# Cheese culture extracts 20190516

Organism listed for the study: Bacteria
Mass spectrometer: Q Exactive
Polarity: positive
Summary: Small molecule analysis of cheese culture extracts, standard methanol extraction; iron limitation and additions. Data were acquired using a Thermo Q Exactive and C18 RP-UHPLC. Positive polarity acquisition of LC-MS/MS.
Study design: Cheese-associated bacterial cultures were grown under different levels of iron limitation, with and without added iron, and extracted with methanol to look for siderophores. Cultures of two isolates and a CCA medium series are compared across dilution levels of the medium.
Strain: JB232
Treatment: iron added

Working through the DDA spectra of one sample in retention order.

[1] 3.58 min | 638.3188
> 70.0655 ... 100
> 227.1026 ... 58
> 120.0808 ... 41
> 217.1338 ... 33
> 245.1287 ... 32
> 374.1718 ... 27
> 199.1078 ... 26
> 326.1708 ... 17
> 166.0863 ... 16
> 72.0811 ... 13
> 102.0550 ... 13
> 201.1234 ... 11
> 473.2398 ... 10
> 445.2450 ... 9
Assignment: C33H44N5O8+; most likely C33H43N5O8 as [M+H]+. No structure assigned.
Annotated peaks: 473.2398 = C24H33N4O6+; 445.2450 = C23H33N4O5+; 374.1718 = C19H24N3O5+; 326.1708 = C15H24N3O5+; 245.1287 = C14H17N2O2+; 227.1026 = C10H15N2O4+; 217.1338 = C13H17N2O+; 201.1234 = C9H17N2O3+; 199.1078 = C9H15N2O3+; 166.0863 = C9H12NO2+; 120.0808 = C8H10N+; 102.0550 = C4H8NO2+; 72.0811 = C4H10N+; 70.0655 = C4H8N+
Possible structures for C33H43N5O8 [M+H]+ (probability): CC(C)C(NC(=O)C(CCC(=O)O)NC(=O)C1CCCN1C(=O)C(N)Cc1ccccc1)C(=O)NC(Cc1ccccc1)C(=O)O (in silico), p=19%; not listed, p=81%

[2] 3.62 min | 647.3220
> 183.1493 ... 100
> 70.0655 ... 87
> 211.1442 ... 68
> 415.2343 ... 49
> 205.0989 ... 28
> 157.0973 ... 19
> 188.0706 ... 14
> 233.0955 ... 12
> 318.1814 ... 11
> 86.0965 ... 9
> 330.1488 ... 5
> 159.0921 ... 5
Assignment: C31H47N6O7S+; most likely C31H46N6O7S as [M+H]+. No structure assigned.
Annotated peaks: 318.1814 = C17H24N3O3+; 211.1442 = C11H19N2O2+; 188.0706 = C11H10NO2+; 183.1493 = C10H19N2O+; 159.0921 = C10H11N2+; 157.0973 = C7H13N2O2+; 86.0965 = C5H12N+; 70.0655 = C4H8N+

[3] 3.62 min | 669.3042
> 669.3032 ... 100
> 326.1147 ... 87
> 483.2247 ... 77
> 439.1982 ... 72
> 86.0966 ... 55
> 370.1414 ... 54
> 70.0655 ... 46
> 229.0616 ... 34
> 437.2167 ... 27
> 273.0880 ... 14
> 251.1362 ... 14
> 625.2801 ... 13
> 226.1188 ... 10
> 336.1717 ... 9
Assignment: C31H46N6NaO7S+; most likely C31H46N6O7S as [M+Na]+. No structure assigned. Another ion of the same compound would help confirm this.
Annotated peaks: 669.3032 = C31H46N6NaO7S+ precursor; 251.1362 = C11H20N2NaO3+; 226.1188 = C10H16N3O3+; 86.0966 = C5H12N+; 70.0655 = C4H8N+

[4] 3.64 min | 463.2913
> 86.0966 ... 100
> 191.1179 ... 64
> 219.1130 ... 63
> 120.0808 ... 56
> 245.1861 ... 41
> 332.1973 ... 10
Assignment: C24H39N4O5+; most likely C24H38N4O5 as [M+H]+. No structure assigned. Likely class: Polypeptides.
Annotated peaks: 332.1973 = C18H26N3O3+; 245.1861 = C12H25N2O3+; 219.1130 = C12H15N2O2+; 191.1179 = C11H15N2O+; 120.0808 = C8H10N+; 86.0966 = C5H12N+
Possible structures for C24H38N4O5 [M+H]+ (probability): CC(C)CC(NC(=O)C(CC(C)C)NC(=O)C(Cc1ccccc1)NC(=O)C(C)N)C(=O)O (in silico), p=14%; CCC(C)C(NC(=O)C(CC(C)C)NC(=O)C(Cc1ccccc1)NC(=O)C(C)N)C(=O)O (in silico), p=4%; not listed, p=82%

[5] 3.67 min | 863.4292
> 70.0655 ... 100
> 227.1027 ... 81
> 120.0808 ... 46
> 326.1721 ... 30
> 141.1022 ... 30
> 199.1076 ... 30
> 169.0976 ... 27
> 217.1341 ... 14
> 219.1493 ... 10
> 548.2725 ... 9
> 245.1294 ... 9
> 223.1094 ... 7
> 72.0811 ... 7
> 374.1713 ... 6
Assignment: C43H59N8O11+; most likely C43H58N8O11 as [M+H]+. No structure assigned. Likely class: Polypeptides.
Annotated peaks: 548.2725 = C26H38N5O8+; 374.1713 = C19H24N3O5+; 245.1294 = C14H17N2O2+; 227.1027 = C10H15N2O4+; 219.1493 = C13H19N2O+; 217.1341 = C13H17N2O+; 199.1076 = C9H15N2O3+; 169.0976 = C8H13N2O2+; 141.1022 = C7H13N2O+; 120.0808 = C8H10N+; 72.0811 = C4H10N+; 70.0655 = C4H8N+

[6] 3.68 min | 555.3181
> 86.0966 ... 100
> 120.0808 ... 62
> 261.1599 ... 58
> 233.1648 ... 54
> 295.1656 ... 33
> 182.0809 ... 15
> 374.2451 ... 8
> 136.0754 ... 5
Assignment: C30H43N4O6+; most likely C30H42N4O6 as [M+H]+. No structure assigned. Likely class: Polypeptides.
Annotated peaks: 295.1656 = C15H23N2O4+; 261.1599 = C15H21N2O2+; 233.1648 = C14H21N2O+; 182.0809 = C9H12NO3+; 136.0754 = C8H10NO+; 120.0808 = C8H10N+; 86.0966 = C5H12N+
Possible structures for C30H42N4O6 [M+H]+ (probability): CC(C)CC(NC(=O)C(N)Cc1ccccc1)C(=O)NC(CC(C)C)C(=O)NC(Cc1ccc(O)cc1)C(=O)O (in silico), p=7%; CCC(C)C(NC(=O)C(N)Cc1ccccc1)C(=O)NC(CC(C)C)C(=O)NC(Cc1ccc(O)cc1)C(=O)O (in silico), p=4%; not listed, p=89%

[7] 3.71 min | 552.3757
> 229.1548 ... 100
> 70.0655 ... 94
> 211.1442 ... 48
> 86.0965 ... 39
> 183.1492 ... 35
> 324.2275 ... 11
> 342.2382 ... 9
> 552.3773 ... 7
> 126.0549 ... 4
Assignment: C28H50N5O6+; most likely C28H49N5O6 as [M+H]+. No structure assigned. Likely class: Carboxylic acids and derivatives.
Annotated peaks: 552.3773 = C28H50N5O6+ precursor; 342.2382 = C17H32N3O4+; 324.2275 = C17H30N3O3+; 229.1548 = C11H21N2O3+; 211.1442 = C11H19N2O2+; 183.1492 = C10H19N2O+; 126.0549 = C6H8NO2+; 86.0965 = C5H12N+; 70.0655 = C4H8N+
Possible structures for C28H49N5O6 [M+H]+ (probability): CC(C)CC(N)C(=O)N1CCCC1C(=O)NC(CC(C)C)C(=O)N1CCCC1C(=O)NC(CC(C)C)C(=O)O, p=22%; CCC(C)C(N)C(=O)N1CCCC1C(=O)NC(C(=O)N1CCCC1C(=O)NC(C(=O)O)C(C)CC)C(C)CC (in silico), p=14%; not listed, p=64%

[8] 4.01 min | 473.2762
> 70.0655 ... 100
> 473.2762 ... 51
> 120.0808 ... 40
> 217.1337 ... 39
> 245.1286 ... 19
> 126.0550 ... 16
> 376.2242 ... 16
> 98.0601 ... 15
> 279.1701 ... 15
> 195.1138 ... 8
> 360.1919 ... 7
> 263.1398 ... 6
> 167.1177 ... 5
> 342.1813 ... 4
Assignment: C25H37N4O5+; most likely C25H36N4O5 as [M+H]+. No structure assigned. Likely class: Polypeptides.
Annotated peaks: 473.2762 = C25H37N4O5+ precursor; 376.2242 = C20H30N3O4+ (C5H7NO lost); 360.1919 = C19H26N3O4+; 342.1813 = C19H24N3O3+; 279.1701 = C15H23N2O3+; 263.1398 = C14H19N2O3+; 245.1286 = C14H17N2O2+; 217.1337 = C13H17N2O+; 195.1138 = C10H15N2O2+; 167.1177 = C9H15N2O+; 126.0550 = C6H8NO2+; 120.0808 = C8H10N+; 98.0601 = C5H8NO+; 70.0655 = C4H8N+
Possible structures for C25H36N4O5 [M+H]+ (probability): CC(C)CC(NC(=O)C(Cc1ccccc1)NC(=O)C1CCCN1C(=O)C1CCCN1)C(=O)O (in silico), p=16%; CCC(C)C(NC(=O)C(Cc1ccccc1)NC(=O)C1CCCN1C(=O)C1CCCN1)C(=O)O (in silico), p=7%; not listed, p=77%

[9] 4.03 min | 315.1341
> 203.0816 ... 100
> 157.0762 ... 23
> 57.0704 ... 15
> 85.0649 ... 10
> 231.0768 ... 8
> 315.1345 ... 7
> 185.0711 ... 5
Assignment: C17H19N2O4+; most likely C17H18N2O4 as [M+H]+. No structure assigned.
Annotated peaks: 315.1345 = C17H19N2O4+ precursor; 231.0768 = C12H11N2O3+ (C5H8O lost); 203.0816 = C11H11N2O2+; 185.0711 = C11H9N2O+; 157.0762 = C10H9N2+; 85.0649 = C5H9O+; 57.0704 = C4H9+

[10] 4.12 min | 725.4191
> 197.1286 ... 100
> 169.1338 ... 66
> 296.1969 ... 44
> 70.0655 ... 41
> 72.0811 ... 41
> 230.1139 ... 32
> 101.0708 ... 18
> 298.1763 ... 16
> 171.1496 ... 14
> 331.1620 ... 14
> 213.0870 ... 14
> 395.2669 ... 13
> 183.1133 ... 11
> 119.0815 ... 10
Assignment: C33H57N8O10+; most likely C33H56N8O10 as [M+H]+. No structure assigned.
Annotated peaks: 395.2669 = C21H31N8+; 298.1763 = C14H24N3O4+; 296.1969 = C15H26N3O3+; 230.1139 = C9H16N3O4+; 213.0870 = C9H13N2O4+; 197.1286 = C10H17N2O2+; 183.1133 = C9H15N2O2+; 171.1496 = C9H19N2O+; 169.1338 = C9H17N2O+; 119.0815 = C4H11N2O2+; 101.0708 = C4H9N2O+; 72.0811 = C4H10N+; 70.0655 = C4H8N+

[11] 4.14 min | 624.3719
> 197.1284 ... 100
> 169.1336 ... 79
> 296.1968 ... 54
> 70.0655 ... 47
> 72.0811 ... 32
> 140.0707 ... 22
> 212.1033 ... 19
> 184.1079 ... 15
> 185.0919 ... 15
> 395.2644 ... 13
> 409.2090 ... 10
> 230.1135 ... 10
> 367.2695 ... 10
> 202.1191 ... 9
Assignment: C29H50N7O8+; most likely C29H49N7O8 as [M+H]+. No structure assigned. Likely class: Carboxylic acids and derivatives.
Annotated peaks: 409.2090 = C19H29N4O6+; 296.1968 = C15H26N3O3+; 230.1135 = C9H16N3O4+; 212.1033 = C9H14N3O3+; 202.1191 = C8H16N3O3+; 197.1284 = C10H17N2O2+; 185.0919 = C8H13N2O3+; 184.1079 = C8H14N3O2+; 169.1336 = C9H17N2O+; 140.0707 = C7H10NO2+; 72.0811 = C4H10N+; 70.0655 = C4H8N+
Possible structures for C29H49N7O8 [M+H]+ (probability): CC(C)C1NC(=O)C(C(C)C)NC(=O)C(C(C)C)NC(=O)C2CCCN2C(=O)C(C(C)O)NC(=O)C(CCC(N)=O)NC1=O (in silico), p=13%; not listed, p=87%

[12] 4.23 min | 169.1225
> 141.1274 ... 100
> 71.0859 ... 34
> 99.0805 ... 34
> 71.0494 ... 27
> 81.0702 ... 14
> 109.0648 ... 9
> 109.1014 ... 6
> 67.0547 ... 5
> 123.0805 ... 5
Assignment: The ion is C10H17O2+.
Annotated peaks: 141.1274 = C9H17O+ (CO lost); 123.0805 = C8H11O+ (C2H6O lost); 109.1014 = C8H13+ (C2H4O2 lost); 109.0648 = C7H9O+ (C3H8O lost); 99.0805 = C6H11O+ (C4H6O lost); 81.0702 = C6H9+ (C4H8O2 lost); 71.0859 = C5H11+ (C5H6O2 lost); 71.0494 = C4H7O+ (C6H10O lost); 67.0547 = C5H7+

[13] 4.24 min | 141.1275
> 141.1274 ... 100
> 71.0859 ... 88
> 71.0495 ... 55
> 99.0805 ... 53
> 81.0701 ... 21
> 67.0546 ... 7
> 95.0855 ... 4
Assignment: The ion is C9H17O+. Possibly formed in the source.
Annotated peaks: 141.1274 = C9H17O+ precursor; 99.0805 = C6H11O+ (C3H6 lost); 95.0855 = C7H11+ (C2H6O lost); 81.0701 = C6H9+ (C3H8O lost); 71.0859 = C5H11+ (C4H6O lost); 71.0495 = C4H7O+ (C5H10 lost); 67.0546 = C5H7+ (C4H10O lost)

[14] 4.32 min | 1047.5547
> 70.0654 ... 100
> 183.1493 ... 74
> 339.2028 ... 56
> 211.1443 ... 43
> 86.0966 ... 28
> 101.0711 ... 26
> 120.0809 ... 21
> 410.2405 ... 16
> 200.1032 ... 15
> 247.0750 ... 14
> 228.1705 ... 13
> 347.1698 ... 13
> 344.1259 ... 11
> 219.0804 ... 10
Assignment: The ion is C49H79N10O13S+.
Annotated peaks: 228.1705 = C11H22N3O2+; 183.1493 = C10H19N2O+; 120.0809 = C8H10N+; 101.0711 = C4H9N2O+; 86.0966 = C5H12N+; 70.0654 = C4H8N+

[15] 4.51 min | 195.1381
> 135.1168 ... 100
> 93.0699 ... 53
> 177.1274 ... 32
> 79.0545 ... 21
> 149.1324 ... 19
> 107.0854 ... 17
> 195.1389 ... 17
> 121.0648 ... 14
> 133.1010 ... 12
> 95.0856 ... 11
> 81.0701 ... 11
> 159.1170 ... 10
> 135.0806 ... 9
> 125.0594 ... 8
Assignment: The ion is C12H19O2+.
Annotated peaks: 195.1389 = C12H19O2+ precursor; 177.1274 = C12H17O+ (H2O lost); 159.1170 = C12H15+ (2 H2O lost); 149.1324 = C11H17+ (CH2O2 lost); 135.1168 = C10H15+ (C2H4O2 lost); 135.0806 = C9H11O+ (C3H8O lost); 133.1010 = C10H13+ (C2H6O2 lost); 125.0594 = C7H9O2+ (C5H10 lost); 121.0648 = C8H9O+ (C4H10O lost); 107.0854 = C8H11+ (C4H8O2 lost); 95.0856 = C7H11+; 93.0699 = C7H9+; 81.0701 = C6H9+; 79.0545 = C6H7+

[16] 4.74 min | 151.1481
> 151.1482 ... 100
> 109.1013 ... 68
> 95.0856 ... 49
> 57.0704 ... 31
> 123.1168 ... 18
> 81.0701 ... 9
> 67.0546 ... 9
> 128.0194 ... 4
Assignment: The ion is C11H19+.
Annotated peaks: 151.1482 = C11H19+ precursor; 123.1168 = C9H15+ (C2H4 lost); 109.1013 = C8H13+ (C3H6 lost); 95.0856 = C7H11+ (C4H8 lost); 81.0701 = C6H9+ (C5H10 lost); 67.0546 = C5H7+ (C6H12 lost); 57.0704 = C4H9+ (C7H10 lost)

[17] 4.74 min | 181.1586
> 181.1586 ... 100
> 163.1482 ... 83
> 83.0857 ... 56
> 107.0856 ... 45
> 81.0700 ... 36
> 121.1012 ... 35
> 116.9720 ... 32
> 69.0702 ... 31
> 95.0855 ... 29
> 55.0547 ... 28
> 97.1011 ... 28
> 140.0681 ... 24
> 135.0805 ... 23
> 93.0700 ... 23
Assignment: The ion is C12H21O+.
Annotated peaks: 181.1586 = C12H21O+ precursor; 163.1482 = C12H19+ (H2O lost); 121.1012 = C9H13+ (C3H8O lost); 107.0856 = C8H11+ (C4H10O lost); 97.1011 = C7H13+ (C5H8O lost); 95.0855 = C7H11+ (C5H10O lost); 93.0700 = C7H9+ (C5H12O lost); 83.0857 = C6H11+ (C6H10O lost); 81.0700 = C6H9+; 69.0702 = C5H9+; 55.0547 = C4H7+

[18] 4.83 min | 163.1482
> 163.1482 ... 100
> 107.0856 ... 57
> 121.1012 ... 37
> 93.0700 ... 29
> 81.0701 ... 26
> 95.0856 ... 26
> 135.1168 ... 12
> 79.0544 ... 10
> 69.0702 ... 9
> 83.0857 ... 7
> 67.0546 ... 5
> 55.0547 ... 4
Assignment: The ion is C12H19+.
Annotated peaks: 163.1482 = C12H19+ precursor; 135.1168 = C10H15+ (C2H4 lost); 121.1012 = C9H13+ (C3H6 lost); 107.0856 = C8H11+ (C4H8 lost); 95.0856 = C7H11+ (C5H8 lost); 93.0700 = C7H9+ (C5H10 lost); 83.0857 = C6H11+ (C6H8 lost); 81.0701 = C6H9+ (C6H10 lost); 79.0544 = C6H7+ (C6H12 lost); 69.0702 = C5H9+ (C7H10 lost); 67.0546 = C5H7+ (C7H12 lost); 55.0547 = C4H7+

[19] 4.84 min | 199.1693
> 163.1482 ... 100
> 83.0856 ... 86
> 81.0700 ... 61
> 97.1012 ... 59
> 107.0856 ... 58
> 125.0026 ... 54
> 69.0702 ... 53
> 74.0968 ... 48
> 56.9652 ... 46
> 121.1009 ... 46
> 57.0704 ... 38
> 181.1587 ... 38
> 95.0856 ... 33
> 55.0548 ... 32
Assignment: The ion is C12H23O2+.
Annotated peaks: 181.1587 = C12H21O+ (H2O lost); 163.1482 = C12H19+ (2 H2O lost); 121.1009 = C9H13+ (C3H10O2 lost); 107.0856 = C8H11+ (C4H12O2 lost); 97.1012 = C7H13+; 95.0856 = C7H11+; 83.0856 = C6H11+; 81.0700 = C6H9+; 69.0702 = C5H9+; 57.0704 = C4H9+; 55.0548 = C4H7+
Possible structures (probability): 5-Dodecanolide, CCCCCCCC1CCCC(=O)O1 as [M+H]+, p=9%; 3-hydroxylauric acid, CCCCCCCCCC(O)CC(=O)O as [M+H-H2O]+, p=6%; 12-Hydroxy lauric acid, O=C(O)CCCCCCCCCCCO as [M+H-H2O]+, p=4%; not listed, p=81%

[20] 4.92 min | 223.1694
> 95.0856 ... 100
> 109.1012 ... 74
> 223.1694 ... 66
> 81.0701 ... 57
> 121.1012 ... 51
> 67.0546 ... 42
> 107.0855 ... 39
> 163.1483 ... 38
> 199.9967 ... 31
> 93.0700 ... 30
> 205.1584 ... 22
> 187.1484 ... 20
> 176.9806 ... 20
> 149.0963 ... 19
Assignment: The ion is C14H23O2+.
Annotated peaks: 223.1694 = C14H23O2+ precursor; 205.1584 = C14H21O+ (H2O lost); 187.1484 = C14H19+ (2 H2O lost); 163.1483 = C12H19+ (C2H4O2 lost); 149.0963 = C10H13O+ (C4H10O lost); 121.1012 = C9H13+; 109.1012 = C8H13+; 107.0855 = C8H11+; 95.0856 = C7H11+; 93.0700 = C7H9+; 81.0701 = C6H9+; 67.0546 = C5H7+

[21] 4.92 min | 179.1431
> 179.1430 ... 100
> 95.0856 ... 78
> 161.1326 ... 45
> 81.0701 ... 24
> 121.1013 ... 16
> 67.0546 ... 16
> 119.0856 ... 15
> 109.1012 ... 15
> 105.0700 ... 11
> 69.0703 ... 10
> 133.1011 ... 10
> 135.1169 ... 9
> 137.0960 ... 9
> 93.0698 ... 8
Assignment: The ion is C12H19O+.
Annotated peaks: 179.1430 = C12H19O+ precursor; 161.1326 = C12H17+ (H2O lost); 137.0960 = C9H13O+ (C3H6 lost); 135.1169 = C10H15+ (C2H4O lost); 133.1011 = C10H13+ (C2H6O lost); 121.1013 = C9H13+ (C3H6O lost); 119.0856 = C9H11+ (C3H8O lost); 109.1012 = C8H13+ (C4H6O lost); 105.0700 = C8H9+ (C4H10O lost); 95.0856 = C7H11+ (C5H8O lost); 93.0698 = C7H9+ (C5H10O lost); 81.0701 = C6H9+ (C6H10O lost); 69.0703 = C5H9+; 67.0546 = C5H7+

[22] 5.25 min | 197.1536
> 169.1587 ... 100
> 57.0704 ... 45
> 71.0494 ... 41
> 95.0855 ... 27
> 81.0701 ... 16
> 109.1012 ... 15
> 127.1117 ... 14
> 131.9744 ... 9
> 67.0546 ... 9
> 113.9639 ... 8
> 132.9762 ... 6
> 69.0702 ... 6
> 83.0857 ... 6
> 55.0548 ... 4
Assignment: The ion is C12H21O2+.
Annotated peaks: 169.1587 = C11H21O+ (CO lost); 127.1117 = C8H15O+ (C4H6O lost); 109.1012 = C8H13+ (C4H8O2 lost); 95.0855 = C7H11+; 83.0857 = C6H11+; 81.0701 = C6H9+; 71.0494 = C4H7O+; 69.0702 = C5H9+; 67.0546 = C5H7+; 57.0704 = C4H9+; 55.0548 = C4H7+

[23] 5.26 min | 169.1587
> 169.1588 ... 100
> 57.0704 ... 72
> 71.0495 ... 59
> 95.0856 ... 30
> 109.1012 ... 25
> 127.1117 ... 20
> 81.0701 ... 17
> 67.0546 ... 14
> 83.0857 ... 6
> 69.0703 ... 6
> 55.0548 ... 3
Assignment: The ion is C11H21O+. Possibly formed in the source.
Annotated peaks: 169.1588 = C11H21O+ precursor; 127.1117 = C8H15O+ (C3H6 lost); 109.1012 = C8H13+ (C3H8O lost); 95.0856 = C7H11+ (C4H10O lost); 83.0857 = C6H11+ (C5H10O lost); 81.0701 = C6H9+ (C5H12O lost); 71.0495 = C4H7O+ (C7H14 lost); 69.0703 = C5H9+; 67.0546 = C5H7+; 57.0704 = C4H9+; 55.0548 = C4H7+

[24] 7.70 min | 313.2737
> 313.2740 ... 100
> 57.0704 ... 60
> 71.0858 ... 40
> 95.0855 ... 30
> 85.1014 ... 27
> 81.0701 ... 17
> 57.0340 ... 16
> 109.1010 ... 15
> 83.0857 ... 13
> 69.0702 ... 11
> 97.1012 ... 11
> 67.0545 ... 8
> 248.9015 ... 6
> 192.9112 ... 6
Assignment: The ion is C19H37O3+. Likely class: Glycerolipids.
Annotated peaks: 313.2740 = C19H37O3+ precursor; 109.1010 = C8H13+; 97.1012 = C7H13+; 95.0855 = C7H11+; 85.1014 = C6H13+; 83.0857 = C6H11+; 81.0701 = C6H9+; 71.0858 = C5H11+; 69.0702 = C5H9+; 67.0545 = C5H7+; 57.0704 = C4H9+; 57.0340 = C3H5O+

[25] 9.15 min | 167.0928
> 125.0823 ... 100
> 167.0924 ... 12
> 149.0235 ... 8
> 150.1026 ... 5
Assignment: The ion is C7H11N4O+. Likely class: Organonitrogen compounds.
Annotated peaks: 167.0924 = C7H11N4O+ precursor; 125.0823 = C5H9N4+ (C2H2O lost)

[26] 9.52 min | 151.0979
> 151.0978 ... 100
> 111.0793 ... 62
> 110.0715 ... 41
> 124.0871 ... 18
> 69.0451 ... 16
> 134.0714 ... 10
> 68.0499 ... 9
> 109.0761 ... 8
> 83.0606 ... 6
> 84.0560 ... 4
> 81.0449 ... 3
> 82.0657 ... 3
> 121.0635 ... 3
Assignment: The ion is C7H11N4+.
Annotated peaks: 151.0978 = C7H11N4+ precursor; 134.0714 = C7H8N3+ (NH3 lost); 124.0871 = C6H10N3+ (HCN lost); 110.0715 = C5H8N3+ (C2H3N lost); 109.0761 = C6H9N2+ (CH2N2 lost); 84.0560 = C3H6N3+ (C4H5N lost); 83.0606 = C4H7N2+ (C3H4N2 lost); 82.0657 = C5H8N+ (C2H3N3 lost); 81.0449 = C4H5N2+ (C3H6N2 lost); 69.0451 = C3H5N2+ (C4H6N2 lost); 68.0499 = C4H6N+ (C3H5N3 lost)

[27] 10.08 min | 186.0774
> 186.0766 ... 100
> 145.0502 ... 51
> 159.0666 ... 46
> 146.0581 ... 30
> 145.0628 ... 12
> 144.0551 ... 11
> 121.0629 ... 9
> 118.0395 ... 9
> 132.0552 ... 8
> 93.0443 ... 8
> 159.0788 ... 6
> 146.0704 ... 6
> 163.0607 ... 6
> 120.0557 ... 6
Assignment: The ion is C9H8N5+.
Annotated peaks: 186.0766 = C9H8N5+ precursor; 159.0666 = C8H7N4+ (HCN lost); 146.0704 = C8H8N3+ (CN2 lost); 146.0581 = C7H6N4+•; 145.0628 = C8H7N3+•; 145.0502 = C7H5N4+ (C2H3N lost); 144.0551 = C8H6N3+ (CH2N2 lost); 132.0552 = C7H6N3+ (C2H2N2 lost); 120.0557 = C6H6N3+ (C3H2N2 lost); 118.0395 = C6H4N3+ (C3H4N2 lost); 93.0443 = C5H5N2+ (C4H3N3 lost)

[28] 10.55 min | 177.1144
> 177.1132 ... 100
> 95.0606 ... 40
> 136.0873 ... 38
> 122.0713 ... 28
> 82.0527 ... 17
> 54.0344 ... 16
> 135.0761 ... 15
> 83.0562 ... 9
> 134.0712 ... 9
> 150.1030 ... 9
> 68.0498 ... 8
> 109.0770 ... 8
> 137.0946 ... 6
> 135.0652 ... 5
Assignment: The ion is C9H13N4+.
Annotated peaks: 177.1132 = C9H13N4+ precursor; 150.1030 = C8H12N3+ (HCN lost); 137.0946 = C7H11N3+•; 136.0873 = C7H10N3+ (C2H3N lost); 134.0712 = C7H8N3+ (C2H5N lost); 122.0713 = C6H8N3+ (C3H5N lost); 109.0770 = C6H9N2+ (C3H4N2 lost); 95.0606 = C5H7N2+ (C4H6N2 lost); 68.0498 = C4H6N+; 54.0344 = C3H4N+

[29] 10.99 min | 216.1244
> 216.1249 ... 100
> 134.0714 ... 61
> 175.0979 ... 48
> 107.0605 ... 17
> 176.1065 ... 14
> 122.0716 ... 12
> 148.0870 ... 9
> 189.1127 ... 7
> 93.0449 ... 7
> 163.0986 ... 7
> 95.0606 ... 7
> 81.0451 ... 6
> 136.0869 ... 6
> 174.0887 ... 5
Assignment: The ion is C11H14N5+.
Annotated peaks: 216.1249 = C11H14N5+ precursor; 189.1127 = C10H13N4+ (HCN lost); 176.1065 = C9H12N4+•; 175.0979 = C9H11N4+ (C2H3N lost); 163.0986 = C8H11N4+ (C3H3N lost); 148.0870 = C8H10N3+ (C3H4N2 lost); 136.0869 = C7H10N3+ (C4H4N2 lost); 134.0714 = C7H8N3+ (C4H6N2 lost); 122.0716 = C6H8N3+ (C5H6N2 lost); 107.0605 = C6H7N2+; 95.0606 = C5H7N2+; 93.0449 = C5H5N2+; 81.0451 = C4H5N2+

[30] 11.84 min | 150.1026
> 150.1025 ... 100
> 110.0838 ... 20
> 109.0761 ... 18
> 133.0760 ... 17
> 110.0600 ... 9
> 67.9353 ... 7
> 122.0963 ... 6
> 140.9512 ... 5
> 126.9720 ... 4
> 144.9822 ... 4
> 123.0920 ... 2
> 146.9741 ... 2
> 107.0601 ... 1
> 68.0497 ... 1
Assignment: The ion is C8H12N3+.
Annotated peaks: 150.1025 = C8H12N3+ precursor; 133.0760 = C8H9N2+ (NH3 lost); 123.0920 = C7H11N2+ (HCN lost); 109.0761 = C6H9N2+ (C2H3N lost); 107.0601 = C6H7N2+ (C2H5N lost); 68.0497 = C4H6N+ (C4H6N2 lost)
